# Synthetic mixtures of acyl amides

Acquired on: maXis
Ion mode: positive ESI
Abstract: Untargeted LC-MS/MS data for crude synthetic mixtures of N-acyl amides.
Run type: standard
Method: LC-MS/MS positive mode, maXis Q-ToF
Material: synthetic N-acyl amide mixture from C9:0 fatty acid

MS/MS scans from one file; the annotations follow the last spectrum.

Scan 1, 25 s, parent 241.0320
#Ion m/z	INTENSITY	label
92.0164	0.114	C2H6NOS+
105.0017	0.126	C3H5O2S+
120.0117	1.000	C3H6NO2S+
121.0139	0.052
122.0061	0.052
122.0271	0.250	C3H8NO2S+
136.9712	0.043
151.9859	0.127
Scan 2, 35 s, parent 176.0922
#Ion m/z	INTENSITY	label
84.0451	0.104	C4H6NO+ (C3H8O3 lost)
87.0440	0.159	C4H7O2+ (C3H7NO2 lost)
91.0552	0.065
98.0597	1.000	C5H8NO+ (C2H6O3 lost)
99.0634	0.065
130.0854	0.170
144.0648	0.047
Scan 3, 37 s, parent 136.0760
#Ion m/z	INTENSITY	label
77.0394	0.459	C6H5+ (C2H5NO lost)
91.0547	1.000	C7H7+ (CH3NO lost)
93.0709	0.143	C7H9+ (HNCO lost)
95.0491	0.142	C6H7O+ (C2H3N lost)
103.0542	0.550
105.0449	0.528
107.0503	0.111
108.0515	0.036
119.0512	0.062
121.0645	0.415
Scan 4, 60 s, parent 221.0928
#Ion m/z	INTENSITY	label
94.0635	0.026
103.0544	0.028
104.0483	0.059
105.0428	0.023
120.0815	0.030
130.0653	0.955	C9H8N+ (C2H5NO3 lost)
131.0694	0.075
132.0445	1.000	C8H6NO+ (C3H7NO2 lost)
133.0481	0.112
156.0684	0.026
157.0759	0.341	C10H9N2+ (CH2O2 + H2O lost)
158.0609	0.974	C10H8NO+ (CH5NO2 lost)
159.0646	0.109
175.0884	0.222
176.0920	0.025
Scan 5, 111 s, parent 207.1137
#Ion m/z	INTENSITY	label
91.0548	0.025
115.0542	0.025
118.0646	0.122	C8H8N+ (C3H7NO2 lost)
119.0675	0.032
128.0494	0.231	C9H6N+ (C2H9NO2 lost)
129.0526	0.035
130.0636	0.026
132.0818	0.025
142.0652	0.028
143.0730	0.052
144.0822	0.027
146.0603	1.000	C9H8NO+ (C2H7NO lost)
147.0612	0.070
170.0599	0.020
Scan 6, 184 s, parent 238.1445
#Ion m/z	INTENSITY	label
91.0538	0.030
93.0704	0.025
103.0554	0.118	C8H7+
120.0812	1.000	C8H10N+
121.0848	0.096
131.0491	0.021
225.0788	0.024
Scan 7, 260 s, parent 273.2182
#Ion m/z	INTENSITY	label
81.0711	0.062	C6H9+
88.0746	0.022
97.0772	0.064	C5H9N2+
98.0623	0.032
115.0871	1.000	C5H11N2O+
116.0709	0.852	C5H10NO2+
117.0742	0.053
123.1166	0.037	C9H15+
133.0976	0.101	C5H13N2O2+
140.1442	0.051
141.1282	0.106	C9H17O+
158.1554	0.061	C9H20NO+
209.2011	0.035	C13H25N2+ (CH2O2 + H2O lost)
210.1871	0.044
237.1986	0.056
256.1922	0.234	C14H26NO3+ (NH3 lost)
257.1955	0.047
Scan 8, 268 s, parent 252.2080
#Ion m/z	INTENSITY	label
83.0608	0.039
95.0608	1.000	C5H7N2+
96.0640	0.057
112.0873	0.467	C5H10N3+
113.0896	0.021
234.1974	0.023
252.2077	0.144	C14H26N3O+ precursor
Scan 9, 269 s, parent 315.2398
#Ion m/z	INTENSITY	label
97.0761	0.041	C5H9N2+
112.0870	0.241	C5H10N3+
114.1028	0.082	C5H12N3+
115.0869	0.129	C5H11N2O+
116.0708	0.525	C5H10NO2+
123.1172	0.034
130.0977	0.206	C5H12N3O+
141.0666	0.043	C6H9N2O2+
141.1275	0.146	C9H17O+
157.1085	0.030
158.0929	1.000	C6H12N3O2+
158.1548	0.074	C9H20NO+
159.0954	0.071
175.1195	0.700	C6H15N4O2+
176.1223	0.047
212.2016	0.082	C13H26NO+
255.2074	0.078	C14H27N2O2+ (CH4N2O lost)
256.1915	0.477	C14H26NO3+ (CH5N3 lost)
257.1949	0.071
298.2139	0.210	C15H28N3O3+ (NH3 lost)
299.2173	0.033
315.2399	0.637	C15H31N4O3+ precursor
Scan 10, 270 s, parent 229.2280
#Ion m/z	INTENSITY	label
81.0705	0.050	C6H9+
123.1167	0.055	C9H15+
141.1277	0.493	C9H17O+ (C4H12N2 lost)
142.1310	0.046
158.1543	0.246	C9H20NO+ (C4H9N lost)
159.1575	0.029
212.2017	1.000	C13H26NO+ (NH3 lost)
213.2055	0.101
229.2270	0.030	C13H29N2O+ precursor
Scan 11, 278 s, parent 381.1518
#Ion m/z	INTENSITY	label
120.0110	0.140	C3H6NO2S+
120.9954	0.105
122.0269	0.207	C3H8NO2S+
123.1175	0.024
141.1277	0.114
151.9835	0.335	C3H6NO2S2+
153.9809	0.032
153.9984	0.044
166.1593	0.091
177.9996	0.049	C5H8NO2S2+
195.0267	0.048
210.1487	0.030
214.1262	0.079	C11H20NOS+
241.0315	0.235	C6H13N2O4S2+
242.0339	0.021
260.1321	1.000	C12H22NO3S+
261.1350	0.131
262.1423	0.075
Scan 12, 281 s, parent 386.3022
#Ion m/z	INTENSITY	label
84.0814	0.252	C5H10N+
85.0843	0.050
100.0760	1.000	C5H10NO+
101.0601	0.082	C5H9O2+
101.0793	0.058
129.1018	0.032
130.0865	0.389	C6H12NO2+
147.1123	0.135	C6H15N2O2+
166.1235	0.063	C10H16NO+
183.1500	0.071	C10H19N2O+
184.1329	0.204	C10H18NO2+
201.1598	0.030
228.1715	0.102	C11H22N3O2+
229.1551	0.908	C11H21N2O3+
230.1583	0.103
240.1973	0.099	C14H26NO2+
241.2015	0.030
242.1739	0.062
246.1820	0.171	C11H24N3O3+
323.2696	0.190	C19H35N2O2+ (CH5NO2 lost)
369.2749	0.067	C20H37N2O4+ (NH3 lost)
386.3024	0.327	C20H40N3O4+ precursor
Scan 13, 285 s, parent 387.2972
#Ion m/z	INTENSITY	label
112.0871	0.225	C5H10N3+
113.0711	0.064	C5H9N2O+
115.0871	0.103	C5H11N2O+
116.0700	0.243
141.1275	0.112	C9H17O+
158.0927	0.864	C6H12N3O2+
158.1549	0.183	C9H20NO+
159.0959	0.078
230.1498	0.309	C10H20N3O3+
231.1502	0.056
252.2096	0.075
255.2063	0.052
256.1905	0.255
280.2040	0.043
298.2137	0.165	C15H28N3O3+ (C4H11NO lost)
304.0884	0.174
315.2383	0.106
322.1023	0.201
328.2477	0.080
340.1100	0.152
370.2709	0.208	C19H36N3O4+ (NH3 lost)
387.2968	1.000	C19H39N4O4+ precursor
Scan 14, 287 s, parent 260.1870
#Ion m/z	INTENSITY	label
81.0699	0.149	C6H9+
84.0450	0.216	C4H6NO+
99.0424	0.039
102.0552	1.000	C4H8NO2+
103.0559	0.039
120.0654	0.693	C4H10NO3+
121.0697	0.060
123.1175	0.049	C9H15+
141.1309	0.037
196.1715	0.110
242.1759	0.081	C13H24NO3+ (H2O lost)
Scan 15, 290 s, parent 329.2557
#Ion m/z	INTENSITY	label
81.0704	0.028	C6H9+
95.0611	0.021	C5H7N2+
98.0601	0.026	C5H8NO+
112.0869	0.178	C5H10N3+
113.0600	0.046	C6H9O2+
115.0868	0.065	C5H11N2O+
127.0865	0.021	C6H11N2O+
130.0865	0.372	C6H12NO2+
131.0902	0.027
141.1277	0.060	C9H17O+
155.0816	0.073	C7H11N2O2+
158.1545	0.041	C9H20NO+
172.1086	1.000	C7H14N3O2+
173.1111	0.087
189.1349	0.031	C7H17N4O2+
252.2068	0.021	C14H26N3O+ (C2H7NO2 lost)
269.2235	0.057	C15H29N2O2+ (CH4N2O lost)
270.2071	0.333	C15H28NO3+ (CH5N3 lost)
271.2106	0.044
312.2297	0.205	C16H30N3O3+ (NH3 lost)
313.2332	0.033
329.2557	0.468	C16H33N4O3+ precursor
Scan 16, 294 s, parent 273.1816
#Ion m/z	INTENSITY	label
81.0699	0.107	C6H9+
87.0558	0.447	C3H7N2O+
88.0396	0.264	C3H6NO2+
88.0769	0.031
98.0242	0.076	C4H4NO2+
99.0077	0.123	C4H3O3+
102.0911	0.033
116.0347	0.365	C4H6NO3+
123.1173	0.076	C9H15+
133.0610	1.000	C4H9N2O3+
134.0645	0.026
141.1281	0.295	C9H17O+
142.1304	0.023
158.1543	0.629	C9H20NO+
159.1577	0.070
256.1565	0.064
Scan 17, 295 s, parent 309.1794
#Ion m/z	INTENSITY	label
97.9875	0.033	C3NO3+
121.0653	0.029	C8H9O+
123.0548	0.047	C6H7N2O+
123.0796	0.037
124.0375	0.102	C4H7NNaO2+
130.0512	0.026
151.0481	0.711	C5H8N2NaO2+
152.0322	0.440	C5H7NNaO3+
152.0676	0.027
153.0345	0.055
169.0586	0.661	C5H10N2NaO3+
185.0268	0.026
249.1118	0.037
264.1594	0.035
292.1524	0.102	C14H23NNaO4+ (NH3 lost)
293.1561	0.035
309.1794	1.000	C14H26N2NaO4+ precursor
Scan 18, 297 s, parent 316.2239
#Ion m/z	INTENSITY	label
81.0701	0.036
113.0711	0.652	C5H9N2O+
114.0552	0.118	C5H8NO2+
114.0731	0.041
115.0870	0.091	C5H11N2O+
116.0705	0.043	C5H10NO2+
123.1171	0.041	C9H15+
140.1439	0.026
141.0660	0.024
141.1277	0.137	C9H17O+
158.1541	0.057	C9H20NO+
159.0770	1.000	C6H11N2O3+
160.0795	0.068
Scan 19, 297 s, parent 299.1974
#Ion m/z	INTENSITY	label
81.0703	0.079	C6H9+
113.0714	1.000	C5H9N2O+
114.0554	0.142	C5H8NO2+
115.0850	0.087
123.1162	0.047	C9H15+
140.1454	0.041
141.1280	0.044	C9H17O+
142.0496	0.034	C6H8NO3+
158.1546	0.085	C9H20NO+
159.0764	0.591	C6H11N2O3+
160.0794	0.047
Scan 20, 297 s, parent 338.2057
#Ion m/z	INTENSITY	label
109.0684	0.059
137.0689	0.128	C5H10N2NaO+
138.0514	0.199
139.0571	0.034
152.0795	0.323	C5H11N3NaO+
153.0634	0.365	C5H10N2NaO2+
154.0682	0.053
155.0786	0.043	C5H12N2NaO2+
181.0602	0.113
198.0853	0.955	C6H13N3NaO3+
199.0877	0.068
277.1904	0.047	C14H26N2NaO2+ (CH3NO2 lost)
295.2003	0.090	C14H28N2NaO3+ (HNCO lost)
321.1786	0.558	C15H26N2NaO4+ (NH3 lost)
322.1851	0.044
338.2058	1.000	C15H29N3NaO4+ precursor
Scan 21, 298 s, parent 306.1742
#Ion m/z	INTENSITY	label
75.0271	0.025
102.0551	0.092	C4H8NO2+
140.1433	0.025
141.1280	0.082	C9H17O+
149.0268	0.279	C5H9O3S+
166.0538	0.300	C5H12NO3S+
166.1591	0.290	C11H20N+
167.1635	0.027
196.1703	0.524	C12H22NO+
197.1736	0.052
242.1759	1.000	C13H24NO3+ (CH4OS lost)
243.1786	0.135
Scan 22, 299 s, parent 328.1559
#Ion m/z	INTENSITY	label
124.0367	0.189	C4H7NNaO2+
136.0746	0.029
139.0249	0.356
142.0309	0.033
143.0134	0.038
152.0311	0.194
166.0472	0.094	C6H9NNaO3+
171.0104	0.033
180.0637	0.035
188.0354	0.786	C5H11NNaO3S+
189.0406	0.040
194.0782	0.073
222.0113	0.032
222.1082	0.030
236.1247	0.031
237.1343	0.624
238.1373	0.072
264.1580	1.000	C13H23NNaO3+ (CH4OS lost)
265.1597	0.161
266.1646	0.031
313.1335	0.043
328.1562	0.599	C14H27NNaO4S+ precursor
Scan 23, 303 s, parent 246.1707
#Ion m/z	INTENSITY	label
81.0706	0.166	C6H9+
88.0398	0.315	C3H6NO2+
88.0763	0.037
106.0499	1.000	C3H8NO3+
107.0530	0.033
123.1178	0.035
141.1281	0.117	C9H17O+
154.1596	0.052	C10H20N+ (C2H4O4 lost)
182.1527	0.150
183.1553	0.023
228.1609	0.093	C12H22NO3+ (H2O lost)
229.1408	0.028
Scan 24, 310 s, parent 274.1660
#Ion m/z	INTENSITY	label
75.0306	0.042
79.0566	0.023
81.0708	0.056	C6H9+
88.0395	0.707	C3H6NO2+
89.0432	0.020
116.0352	0.462	C4H6NO3+
116.0721	0.040
123.1168	0.038	C9H15+
134.0455	1.000	C4H8NO4+
134.0796	0.027
135.0461	0.040
141.1266	0.087
158.1551	0.116	C9H20NO+
Scan 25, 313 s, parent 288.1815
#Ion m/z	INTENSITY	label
81.0706	0.041	C6H9+
84.0447	0.826	C4H6NO+
85.0488	0.054
102.0553	0.396	C4H8NO2+
123.1168	0.022
130.0502	1.000	C5H8NO3+
131.0531	0.058
141.1279	0.046	C9H17O+
148.0610	0.631	C5H10NO4+
149.0631	0.030

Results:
1 (241.0320): Tentative: Cystine (C6H12N2O4S2, [M+H]+), NC(CSSCC(N)C(=O)O)C(=O)O, or a close isomer. Compound class: Organic acids and derivatives / Carboxylic acids and derivatives.
2 (176.0922): C7H14NO4+; most likely C7H13NO4 as [M+H]+. No structure assigned. Class: Carboxylic acids and derivatives. (p = 0.99)
3 (136.0760): Ion formula C8H10NO+; adduct and structure open. May be an in-source fragment.
4 (221.0928): C11H13N2O3+; most likely C11H12N2O3 as [M+H]+. No structure assigned.
Possible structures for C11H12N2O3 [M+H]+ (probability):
  Oxindolylalanine, NC(CC1C(=O)Nc2ccccc21)C(=O)O, p=0.39
  2-amino-3-(3-hydroxyindol-3-yl)propanoic acid, NC(CC1(O)C=Nc2ccccc21)C(=O)O, p=0.05
  2-(3-amino-2-oxo-3,4-dihydro-1H-quinolin-4-yl)acetic acid, NC1C(=O)Nc2ccccc2C1CC(=O)O, p=0.04
  NC1CC2(O)C(O)c3ccccc3N2C1=O (in silico), p=0.03
  none of these, p=0.49
5 (207.1137): Ion formula C11H15N2O2+; adduct and structure open. (p = 0.98)
6 (238.1445): C13H20NO3+; most likely C13H19NO3 as [M+H]+. No structure assigned. Class: Carboxylic acids and derivatives. (p = 0.98)
7 (273.2182): Putatively Ornithine-C9:0 (C14H28N2O3, [M+H]+): CCCCCCCCC(=O)NC(CCCN)C(=O)O
8 (252.2080): Ion formula C14H26N3O+; adduct and structure open. (p = 1.00)
9 (315.2398): C15H31N4O3+; most likely C15H30N4O3 as [M+H]+. No structure assigned. Class: Carboxylic acids and derivatives. (p = 0.99)
10 (229.2280): C13H29N2O+; most likely C13H28N2O as [M+H]+. No structure assigned. Class: Carboximidic acids and derivatives.
Possible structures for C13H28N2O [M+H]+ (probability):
  N-(4-aminobutyl)nonanamide, CCCCCCCCC(=O)NCCCCN (in silico), p=0.12
  none of these, p=0.88
11 (381.1518): Level 3: related to the [M+H]+ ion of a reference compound, CCCCCC(C)NC(CSSCC(N)C(=O)O)C(=O)O, with +C2H2O (+42.0106 Da). Formula C15H28N2O5S2, [M+H]+. The scaffold is a hypothesis.
12 (386.3022): C20H40N3O4+; most likely C20H39N3O4 as [M+H]+. No structure assigned.
13 (387.2972): Best ion formula, uncertain: C19H39N4O4+. (p = 0.52)
14 (260.1870): Ion formula C13H26NO4+; adduct and structure open. (p = 1.00)
15 (329.2557): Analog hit: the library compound | CCCCCCCCC(=O)NC(CCCN=C(N)N)C(=O)O | [M+H]+ | delta +14.0157 | +CH2. So [M+H]+ of C16H32N4O3. Likely change: one more CH2 (methylated form or homolog). The formula is firmer than the structure.
16 (273.1816): C13H25N2O4+; most likely C13H24N2O4 as [M+H]+. No structure assigned. Class: Carboxylic acids and derivatives. (p = 0.96).
Possible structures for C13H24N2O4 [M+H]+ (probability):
  Asn-C9:0, CCCCCCCCC(=O)NC(CC(N)=O)C(=O)O (in silico), p=0.11
  none of these, p=0.89
17 (309.1794): C14H26N2NaO4+; most likely C14H26N2O4 as [M+Na]+. No structure assigned. Class: Carboxylic acids and derivatives.
Possible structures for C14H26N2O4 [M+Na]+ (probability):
  5-amino-2-(nonanoylamino)-5-oxopentanoic acid, CCCCCCCCC(=O)NC(CCC(N)=O)C(=O)O (in silico), p=0.17
  CC(C)CCCCCC(=O)NC(CCC(N)=O)C(=O)O (in silico), p=0.05
  none of these, p=0.78
18 (316.2239): C15H30N3O4+; most likely C15H29N3O4 as [M+H]+. No structure assigned. (p = 0.91).
Possible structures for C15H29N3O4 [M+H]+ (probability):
  Citrulline-C9:0, CCCCCCCCC(=O)NC(CCCNC(N)=O)C(=O)O (in silico), p=0.07
  CC(C)CCCCCC(=O)NC(CCCNC(N)=O)C(=O)O (in silico), p=0.04
  none of these, p=0.89
19 (299.1974): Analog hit: Asn-C9:0 | CCCCCCCCC(=O)NC(CC(N)=O)C(=O)O | [M+H]+ | delta +26.0157 | +C2H2. So [M+H]+ of C15H26N2O4. The formula is firmer than the structure.
20 (338.2057): Ion formula C15H29N3NaO4+; adduct and structure open. Class: Carboxylic acids and derivatives.
21 (306.1742): C14H28NO4S+; most likely C14H27NO4S as [M+H]+. No structure assigned. Class: Carboxylic acids and derivatives.
Possible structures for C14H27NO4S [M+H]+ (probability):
  CCCCCCCCC(=O)NC(CCS(C)=O)C(=O)O (in silico), p=0.17
  none of these, p=0.83
22 (328.1559): C14H27NNaO4S+; most likely C14H27NO4S as [M+Na]+. No structure assigned. This ion alone may not settle the call.
23 (246.1707): Ion formula C12H24NO4+; adduct and structure open. Class: Carboxylic acids and derivatives.
24 (274.1660): Neutral formula C13H23NO5 ([M+H]+); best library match Asp-C9:0, SMILES CCCCCCCCC(=O)NC(CC(=O)O)C(=O)O.
25 (288.1815): C14H26NO5+; most likely C14H25NO5 as [M+H]+. No structure assigned. Class: Carboxylic acids and derivatives. (p = 0.99).
Possible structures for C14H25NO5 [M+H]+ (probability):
  CC(C)CCCCCC(=O)NC(CCC(=O)O)C(=O)O (in silico), p=0.12
  Glu-C9:0, CCCCCCCCC(=O)NC(CCC(=O)O)C(=O)O (in silico), p=0.03
  none of these, p=0.85
